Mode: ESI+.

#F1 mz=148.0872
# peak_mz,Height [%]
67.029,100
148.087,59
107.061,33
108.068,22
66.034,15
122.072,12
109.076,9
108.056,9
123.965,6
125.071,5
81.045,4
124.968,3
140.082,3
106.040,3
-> Ion formula C8H10N3+; adduct and structure open. Confidence 1.00. RT = 7.1 min.
Annotated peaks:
  148.087 = C8H10N3+ (precursor)
  122.072 = C6H8N3+
  109.076 = C6H9N2+
  108.068 = C6H8N2+•
  108.056 = C5H6N3+
  107.061 = C6H7N2+
  67.029 = C3H3N2+
  66.034 = C4H4N+

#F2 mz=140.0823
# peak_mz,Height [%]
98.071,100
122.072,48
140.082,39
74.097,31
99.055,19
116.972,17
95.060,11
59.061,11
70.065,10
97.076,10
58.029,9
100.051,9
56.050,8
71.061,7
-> C6H10N3O+; most likely C6H9N3O as [M+H]+. No structure assigned. Class: Organonitrogen compounds. Confidence 0.94. RT = 7.1 min.
Annotated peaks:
  140.082 = C6H10N3O+ (precursor)
  122.072 = C6H8N3+
  100.051 = C3H6N3O+
  99.055 = C4H7N2O+
  98.071 = C4H8N3+
  97.076 = C5H9N2+
  95.060 = C5H7N2+
  71.061 = C3H7N2+
  70.065 = C4H8N+
  59.061 = C2H7N2+
  58.029 = C2H4NO+
  56.050 = C3H6N+

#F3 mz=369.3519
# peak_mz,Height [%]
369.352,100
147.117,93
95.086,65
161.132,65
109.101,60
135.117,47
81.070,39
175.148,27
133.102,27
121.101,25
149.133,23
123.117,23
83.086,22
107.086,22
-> Ion formula C27H45+; adduct and structure open. Class: Steroids and steroid derivatives. Confidence 1.00. RT = 7.1 min.
Annotated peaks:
  369.352 = C27H45+ (precursor)
  175.148 = C13H19+
  161.132 = C12H17+
  149.133 = C11H17+
  147.117 = C11H15+
  135.117 = C10H15+
  133.102 = C10H13+
  123.117 = C9H15+
  121.101 = C9H13+
  109.101 = C8H13+
  107.086 = C8H11+
  95.086 = C7H11+
  83.086 = C6H11+
  81.070 = C6H9+

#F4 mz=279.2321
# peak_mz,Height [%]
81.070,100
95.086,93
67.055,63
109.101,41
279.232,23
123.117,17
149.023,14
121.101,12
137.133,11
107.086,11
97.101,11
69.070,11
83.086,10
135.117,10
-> Ion formula C18H31O2+; adduct and structure open. Class: Fatty Acyls. Confidence 1.00. RT = 7.1 min.
Annotated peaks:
  279.232 = C18H31O2+ (precursor)
  137.133 = C10H17+
  135.117 = C10H15+
  123.117 = C9H15+
  121.101 = C9H13+
  109.101 = C8H13+
  107.086 = C8H11+
  97.101 = C7H13+
  95.086 = C7H11+
  83.086 = C6H11+
  81.070 = C6H9+
  69.070 = C5H9+
  67.055 = C5H7+

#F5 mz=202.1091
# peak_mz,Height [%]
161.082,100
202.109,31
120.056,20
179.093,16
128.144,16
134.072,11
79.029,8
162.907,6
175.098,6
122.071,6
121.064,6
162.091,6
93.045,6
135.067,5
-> Ion formula C10H12N5+; adduct and structure open. Confidence 0.98. RT = 7.2 min.
Annotated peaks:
  202.109 = C10H12N5+ (precursor)
  175.098 = C9H11N4+
  161.082 = C8H9N4+
  135.067 = C6H7N4+
  134.072 = C7H8N3+
  122.071 = C6H8N3+
  120.056 = C6H6N3+
  93.045 = C5H5N2+
  79.029 = C4H3N2+

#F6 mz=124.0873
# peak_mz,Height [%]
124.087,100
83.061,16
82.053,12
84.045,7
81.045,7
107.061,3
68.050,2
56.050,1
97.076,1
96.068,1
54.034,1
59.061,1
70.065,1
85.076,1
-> Ion formula C6H10N3+; adduct and structure open. Confidence 1.00. RT = 7.2 min.
Annotated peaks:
  124.087 = C6H10N3+ (precursor)
  107.061 = C6H7N2+
  97.076 = C5H9N2+
  85.076 = C4H9N2+
  83.061 = C4H7N2+
  81.045 = C4H5N2+
  70.065 = C4H8N+
  68.050 = C4H6N+
  59.061 = C2H7N2+
  56.050 = C3H6N+
  54.034 = C3H4N+

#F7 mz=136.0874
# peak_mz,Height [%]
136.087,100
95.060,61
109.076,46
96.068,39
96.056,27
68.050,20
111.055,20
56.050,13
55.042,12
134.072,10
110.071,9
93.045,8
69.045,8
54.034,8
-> Ion formula C7H10N3+; adduct and structure open. Confidence 0.94. RT = 7.2 min.
Annotated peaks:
  136.087 = C7H10N3+ (precursor)
  110.071 = C5H8N3+
  109.076 = C6H9N2+
  96.056 = C4H6N3+
  95.060 = C5H7N2+
  93.045 = C5H5N2+
  69.045 = C3H5N2+
  68.050 = C4H6N+
  56.050 = C3H6N+
  54.034 = C3H4N+

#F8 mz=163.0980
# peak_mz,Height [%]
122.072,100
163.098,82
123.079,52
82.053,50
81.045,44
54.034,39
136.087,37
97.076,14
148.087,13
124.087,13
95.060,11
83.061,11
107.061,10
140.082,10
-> Ion formula C8H11N4+; adduct and structure open. Confidence 1.00. RT = 7.2 min.
Annotated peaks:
  163.098 = C8H11N4+ (precursor)
  136.087 = C7H10N3+
  124.087 = C6H10N3+
  123.079 = C6H9N3+•
  122.072 = C6H8N3+
  107.061 = C6H7N2+
  97.076 = C5H9N2+
  95.060 = C5H7N2+
  83.061 = C4H7N2+
  81.045 = C4H5N2+
  54.034 = C3H4N+

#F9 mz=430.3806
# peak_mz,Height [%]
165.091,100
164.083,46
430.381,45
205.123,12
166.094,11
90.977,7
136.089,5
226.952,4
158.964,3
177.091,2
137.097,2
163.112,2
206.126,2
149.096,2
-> No confident match or formula. RT = 7.2 min

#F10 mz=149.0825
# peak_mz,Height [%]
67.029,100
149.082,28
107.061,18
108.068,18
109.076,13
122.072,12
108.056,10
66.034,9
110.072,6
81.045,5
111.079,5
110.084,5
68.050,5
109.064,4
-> Ion formula C7H9N4+; adduct and structure open. Confidence 1.00. RT = 7.2 min.
Annotated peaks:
  149.082 = C7H9N4+ (precursor)
  122.072 = C6H8N3+
  110.072 = C5H8N3+
  109.076 = C6H9N2+
  108.068 = C6H8N2+•
  108.056 = C5H6N3+
  107.061 = C6H7N2+
  81.045 = C4H5N2+
  68.050 = C4H6N+
  67.029 = C3H3N2+
  66.034 = C4H4N+

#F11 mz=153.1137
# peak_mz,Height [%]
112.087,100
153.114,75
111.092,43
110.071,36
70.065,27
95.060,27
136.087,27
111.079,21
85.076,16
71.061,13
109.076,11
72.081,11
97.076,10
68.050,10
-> Ion formula C7H13N4+; adduct and structure open. Confidence 1.00. RT = 7.3 min.
Annotated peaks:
  153.114 = C7H13N4+ (precursor)
  136.087 = C7H10N3+
  112.087 = C5H10N3+
  111.092 = C6H11N2+
  110.071 = C5H8N3+
  109.076 = C6H9N2+
  97.076 = C5H9N2+
  95.060 = C5H7N2+
  85.076 = C4H9N2+
  72.081 = C4H10N+
  71.061 = C3H7N2+
  70.065 = C4H8N+
  68.050 = C4H6N+

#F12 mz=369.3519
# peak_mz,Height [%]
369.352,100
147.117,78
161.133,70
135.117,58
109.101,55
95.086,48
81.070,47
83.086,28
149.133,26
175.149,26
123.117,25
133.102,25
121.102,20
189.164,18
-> Ion formula C27H45+; adduct and structure open. Class: Steroids and steroid derivatives. Confidence 1.00. RT = 7.3 min.
Annotated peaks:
  369.352 = C27H45+ (precursor)
  189.164 = C14H21+
  175.149 = C13H19+
  161.133 = C12H17+
  149.133 = C11H17+
  147.117 = C11H15+
  135.117 = C10H15+
  133.102 = C10H13+
  123.117 = C9H15+
  121.102 = C9H13+
  109.101 = C8H13+
  95.086 = C7H11+
  83.086 = C6H11+
  81.070 = C6H9+

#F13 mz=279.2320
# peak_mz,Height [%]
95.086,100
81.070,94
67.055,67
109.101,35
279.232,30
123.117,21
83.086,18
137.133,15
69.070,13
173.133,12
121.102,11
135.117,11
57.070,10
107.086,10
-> Ion formula C18H31O2+; adduct and structure open. Class: Fatty Acyls. Confidence 1.00. RT = 7.3 min.
Annotated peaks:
  279.232 = C18H31O2+ (precursor)
  137.133 = C10H17+
  135.117 = C10H15+
  123.117 = C9H15+
  121.102 = C9H13+
  109.101 = C8H13+
  107.086 = C8H11+
  95.086 = C7H11+
  83.086 = C6H11+
  81.070 = C6H9+
  69.070 = C5H9+
  67.055 = C5H7+
  57.070 = C4H9+

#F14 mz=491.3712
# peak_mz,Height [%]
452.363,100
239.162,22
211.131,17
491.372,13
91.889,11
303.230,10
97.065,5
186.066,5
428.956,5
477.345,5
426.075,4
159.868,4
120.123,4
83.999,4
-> Not annotated. RT = 7.3 min

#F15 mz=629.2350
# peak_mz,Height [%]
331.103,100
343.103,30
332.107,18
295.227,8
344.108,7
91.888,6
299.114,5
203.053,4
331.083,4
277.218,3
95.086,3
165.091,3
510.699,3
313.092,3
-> Unassigned. RT = 7.4 min

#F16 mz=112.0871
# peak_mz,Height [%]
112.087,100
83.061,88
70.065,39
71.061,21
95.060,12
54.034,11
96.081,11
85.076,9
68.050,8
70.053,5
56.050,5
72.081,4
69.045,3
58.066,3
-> Ion formula C5H10N3+; adduct and structure open. Confidence 1.00. RT = 7.4 min.
Annotated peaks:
  112.087 = C5H10N3+ (precursor)
  95.060 = C5H7N2+
  85.076 = C4H9N2+
  83.061 = C4H7N2+
  72.081 = C4H10N+
  71.061 = C3H7N2+
  70.065 = C4H8N+
  68.050 = C4H6N+
  56.050 = C3H6N+
  54.034 = C3H4N+

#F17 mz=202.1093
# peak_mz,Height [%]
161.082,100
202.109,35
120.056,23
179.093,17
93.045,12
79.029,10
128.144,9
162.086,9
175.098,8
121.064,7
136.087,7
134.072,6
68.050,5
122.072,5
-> Ion formula C10H12N5+; adduct and structure open. Confidence 0.99. RT = 7.4 min.
Annotated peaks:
  202.109 = C10H12N5+ (precursor)
  175.098 = C9H11N4+
  161.082 = C8H9N4+
  136.087 = C7H10N3+
  134.072 = C7H8N3+
  122.072 = C6H8N3+
  120.056 = C6H6N3+
  93.045 = C5H5N2+
  79.029 = C4H3N2+
  68.050 = C4H6N+

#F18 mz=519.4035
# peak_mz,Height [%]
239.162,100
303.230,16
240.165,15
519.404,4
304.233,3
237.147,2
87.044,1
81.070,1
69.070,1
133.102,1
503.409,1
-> Not annotated. RT = 7.4 min

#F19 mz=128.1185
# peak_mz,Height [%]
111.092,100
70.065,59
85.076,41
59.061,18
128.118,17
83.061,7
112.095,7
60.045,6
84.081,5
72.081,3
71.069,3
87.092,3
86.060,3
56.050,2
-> Ion formula C6H14N3+; adduct and structure open. Confidence 1.00. RT = 7.4 min.
Candidates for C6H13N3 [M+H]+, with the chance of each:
  2-(2-methyl-4,5-dihydroimidazol-1-yl)ethanamine, CC1=NCCN1CCN (0.10)
  something else (0.90)
Annotated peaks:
  128.118 = C6H14N3+ (precursor)
  111.092 = C6H11N2+
  85.076 = C4H9N2+
  84.081 = C5H10N+
  83.061 = C4H7N2+
  70.065 = C4H8N+
  59.061 = C2H7N2+

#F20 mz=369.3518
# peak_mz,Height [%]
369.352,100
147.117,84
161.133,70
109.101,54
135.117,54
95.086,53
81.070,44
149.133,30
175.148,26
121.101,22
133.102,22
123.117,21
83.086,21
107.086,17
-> Ion formula C27H45+; adduct and structure open. Class: Steroids and steroid derivatives. Confidence 1.00. RT = 7.5 min.
Annotated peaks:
  369.352 = C27H45+ (precursor)
  175.148 = C13H19+
  161.133 = C12H17+
  149.133 = C11H17+
  147.117 = C11H15+
  135.117 = C10H15+
  133.102 = C10H13+
  123.117 = C9H15+
  121.101 = C9H13+
  109.101 = C8H13+
  107.086 = C8H11+
  95.086 = C7H11+
  83.086 = C6H11+
  81.070 = C6H9+

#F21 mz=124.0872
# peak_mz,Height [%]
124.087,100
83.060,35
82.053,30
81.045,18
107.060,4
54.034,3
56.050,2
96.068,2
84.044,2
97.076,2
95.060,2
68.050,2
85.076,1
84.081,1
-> Ion formula C6H10N3+; adduct and structure open. Confidence 1.00. RT = 7.6 min.
Annotated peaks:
  124.087 = C6H10N3+ (precursor)
  107.060 = C6H7N2+
  97.076 = C5H9N2+
  95.060 = C5H7N2+
  83.060 = C4H7N2+
  81.045 = C4H5N2+
  68.050 = C4H6N+
  56.050 = C3H6N+
  54.034 = C3H4N+

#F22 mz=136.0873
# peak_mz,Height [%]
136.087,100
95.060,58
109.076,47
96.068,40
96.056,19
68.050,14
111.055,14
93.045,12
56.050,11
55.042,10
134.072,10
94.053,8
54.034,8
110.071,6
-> Ion formula C7H10N3+; adduct and structure open. Confidence 0.94. RT = 7.6 min.
Annotated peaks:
  136.087 = C7H10N3+ (precursor)
  110.071 = C5H8N3+
  109.076 = C6H9N2+
  96.056 = C4H6N3+
  95.060 = C5H7N2+
  94.053 = C5H6N2+•
  93.045 = C5H5N2+
  68.050 = C4H6N+
  56.050 = C3H6N+
  54.034 = C3H4N+

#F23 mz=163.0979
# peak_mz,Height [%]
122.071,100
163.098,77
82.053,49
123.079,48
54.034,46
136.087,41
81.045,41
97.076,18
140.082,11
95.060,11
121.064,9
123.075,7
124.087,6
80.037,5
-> Ion formula C8H11N4+; adduct and structure open. Confidence 1.00. RT = 7.6 min.
Annotated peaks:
  163.098 = C8H11N4+ (precursor)
  136.087 = C7H10N3+
  124.087 = C6H10N3+
  123.079 = C6H9N3+•
  122.071 = C6H8N3+
  97.076 = C5H9N2+
  95.060 = C5H7N2+
  81.045 = C4H5N2+
  54.034 = C3H4N+

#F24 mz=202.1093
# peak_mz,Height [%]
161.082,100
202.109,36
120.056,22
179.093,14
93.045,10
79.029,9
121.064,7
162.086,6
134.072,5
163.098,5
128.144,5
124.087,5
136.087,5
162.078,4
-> Ion formula C10H12N5+; adduct and structure open. Confidence 0.99. RT = 7.6 min.
Annotated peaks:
  202.109 = C10H12N5+ (precursor)
  163.098 = C8H11N4+
  162.078 = C7H8N5+
  161.082 = C8H9N4+
  136.087 = C7H10N3+
  134.072 = C7H8N3+
  124.087 = C6H10N3+
  120.056 = C6H6N3+
  93.045 = C5H5N2+
  79.029 = C4H3N2+

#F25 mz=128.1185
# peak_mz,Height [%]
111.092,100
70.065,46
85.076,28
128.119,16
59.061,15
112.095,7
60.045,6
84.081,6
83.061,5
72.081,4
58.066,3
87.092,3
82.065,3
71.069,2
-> Ion formula C6H14N3+; adduct and structure open. Confidence 1.00. RT = 7.6 min.
Candidates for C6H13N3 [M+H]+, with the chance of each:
  2-(2-methyl-4,5-dihydroimidazol-1-yl)ethanamine, CC1=NCCN1CCN (0.10)
  something else (0.90)
Annotated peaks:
  128.119 = C6H14N3+ (precursor)
  111.092 = C6H11N2+
  85.076 = C4H9N2+
  84.081 = C5H10N+
  83.061 = C4H7N2+
  70.065 = C4H8N+
  59.061 = C2H7N2+

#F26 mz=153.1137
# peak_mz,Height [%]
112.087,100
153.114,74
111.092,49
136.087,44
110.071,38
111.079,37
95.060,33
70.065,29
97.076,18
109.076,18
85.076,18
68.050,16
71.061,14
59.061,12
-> Ion formula C7H13N4+; adduct and structure open. Confidence 1.00. RT = 7.6 min.
Annotated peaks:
  153.114 = C7H13N4+ (precursor)
  136.087 = C7H10N3+
  112.087 = C5H10N3+
  111.092 = C6H11N2+
  110.071 = C5H8N3+
  109.076 = C6H9N2+
  97.076 = C5H9N2+
  95.060 = C5H7N2+
  85.076 = C4H9N2+
  71.061 = C3H7N2+
  70.065 = C4H8N+
  68.050 = C4H6N+
  59.061 = C2H7N2+

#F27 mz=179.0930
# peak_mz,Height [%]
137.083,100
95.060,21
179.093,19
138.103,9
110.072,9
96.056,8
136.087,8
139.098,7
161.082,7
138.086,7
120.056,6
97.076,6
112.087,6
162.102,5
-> Ion formula C8H11N4O+; adduct and structure open. Confidence 0.96. RT = 7.7 min.
Annotated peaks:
  179.093 = C8H11N4O+ (precursor)
  161.082 = C8H9N4+
  137.083 = C6H9N4+
  136.087 = C7H10N3+
  120.056 = C6H6N3+
  112.087 = C5H10N3+
  110.072 = C5H8N3+
  97.076 = C5H9N2+
  96.056 = C4H6N3+
  95.060 = C5H7N2+

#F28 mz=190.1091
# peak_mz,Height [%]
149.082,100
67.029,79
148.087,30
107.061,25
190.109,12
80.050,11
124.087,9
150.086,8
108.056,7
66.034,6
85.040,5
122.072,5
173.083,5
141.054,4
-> Ion formula C9H12N5+; adduct and structure open. Confidence 0.99. RT = 7.7 min.
Annotated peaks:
  190.109 = C9H12N5+ (precursor)
  173.083 = C9H9N4+
  149.082 = C7H9N4+
  148.087 = C8H10N3+
  124.087 = C6H10N3+
  122.072 = C6H8N3+
  108.056 = C5H6N3+
  107.061 = C6H7N2+
  80.050 = C5H6N+
  67.029 = C3H3N2+
  66.034 = C4H4N+

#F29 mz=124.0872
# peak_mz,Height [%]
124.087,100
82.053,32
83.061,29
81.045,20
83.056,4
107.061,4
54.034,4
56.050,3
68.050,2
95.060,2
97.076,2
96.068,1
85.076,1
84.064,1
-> Ion formula C6H10N3+; adduct and structure open. Confidence 1.00. RT = 7.7 min.
Annotated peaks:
  124.087 = C6H10N3+ (precursor)
  107.061 = C6H7N2+
  97.076 = C5H9N2+
  95.060 = C5H7N2+
  83.061 = C4H7N2+
  81.045 = C4H5N2+
  68.050 = C4H6N+
  56.050 = C3H6N+
  54.034 = C3H4N+

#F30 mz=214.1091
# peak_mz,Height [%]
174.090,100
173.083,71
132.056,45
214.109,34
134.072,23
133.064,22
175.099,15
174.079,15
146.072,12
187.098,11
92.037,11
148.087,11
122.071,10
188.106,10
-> Ion formula C11H12N5+; adduct and structure open. Confidence 0.96. RT = 7.7 min.
Annotated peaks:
  214.109 = C11H12N5+ (precursor)
  187.098 = C10H11N4+
  175.099 = C9H11N4+
  174.090 = C9H10N4+•
  173.083 = C9H9N4+
  148.087 = C8H10N3+
  146.072 = C8H8N3+
  134.072 = C7H8N3+
  133.064 = C7H7N3+•
  132.056 = C7H6N3+
  122.071 = C6H8N3+
  92.037 = C5H4N2+•

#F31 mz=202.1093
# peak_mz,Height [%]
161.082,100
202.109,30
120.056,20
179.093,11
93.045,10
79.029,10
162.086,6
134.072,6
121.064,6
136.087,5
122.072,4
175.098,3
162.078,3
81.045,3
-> Ion formula C10H12N5+; adduct and structure open. Confidence 0.99. RT = 7.8 min.
Annotated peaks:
  202.109 = C10H12N5+ (precursor)
  161.082 = C8H9N4+
  136.087 = C7H10N3+
  134.072 = C7H8N3+
  122.072 = C6H8N3+
  120.056 = C6H6N3+
  93.045 = C5H5N2+
  79.029 = C4H3N2+

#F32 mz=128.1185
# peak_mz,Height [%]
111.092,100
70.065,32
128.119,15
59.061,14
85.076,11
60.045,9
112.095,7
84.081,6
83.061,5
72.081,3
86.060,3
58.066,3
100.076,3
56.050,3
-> Ion formula C6H14N3+; adduct and structure open. Confidence 1.00. RT = 7.8 min.
Candidates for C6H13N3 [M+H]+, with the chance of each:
  2-(2-methyl-4,5-dihydroimidazol-1-yl)ethanamine, CC1=NCCN1CCN (0.10)
  something else (0.90)
Annotated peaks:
  128.119 = C6H14N3+ (precursor)
  111.092 = C6H11N2+
  85.076 = C4H9N2+
  84.081 = C5H10N+
  83.061 = C4H7N2+
  70.065 = C4H8N+
  59.061 = C2H7N2+

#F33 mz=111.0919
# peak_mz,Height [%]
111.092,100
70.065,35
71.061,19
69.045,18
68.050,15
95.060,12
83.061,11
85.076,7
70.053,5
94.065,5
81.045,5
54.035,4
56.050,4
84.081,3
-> Ion formula C6H11N2+; adduct and structure open. Confidence 1.00. RT = 7.8 min.
Annotated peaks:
  111.092 = C6H11N2+ (precursor)
  95.060 = C5H7N2+
  94.065 = C6H8N+
  85.076 = C4H9N2+
  84.081 = C5H10N+
  83.061 = C4H7N2+
  81.045 = C4H5N2+
  71.061 = C3H7N2+
  70.065 = C4H8N+
  69.045 = C3H5N2+
  68.050 = C4H6N+
  56.050 = C3H6N+
  54.035 = C3H4N+

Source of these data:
Species: Homo sapiens
MS platform: Q Exactive
Study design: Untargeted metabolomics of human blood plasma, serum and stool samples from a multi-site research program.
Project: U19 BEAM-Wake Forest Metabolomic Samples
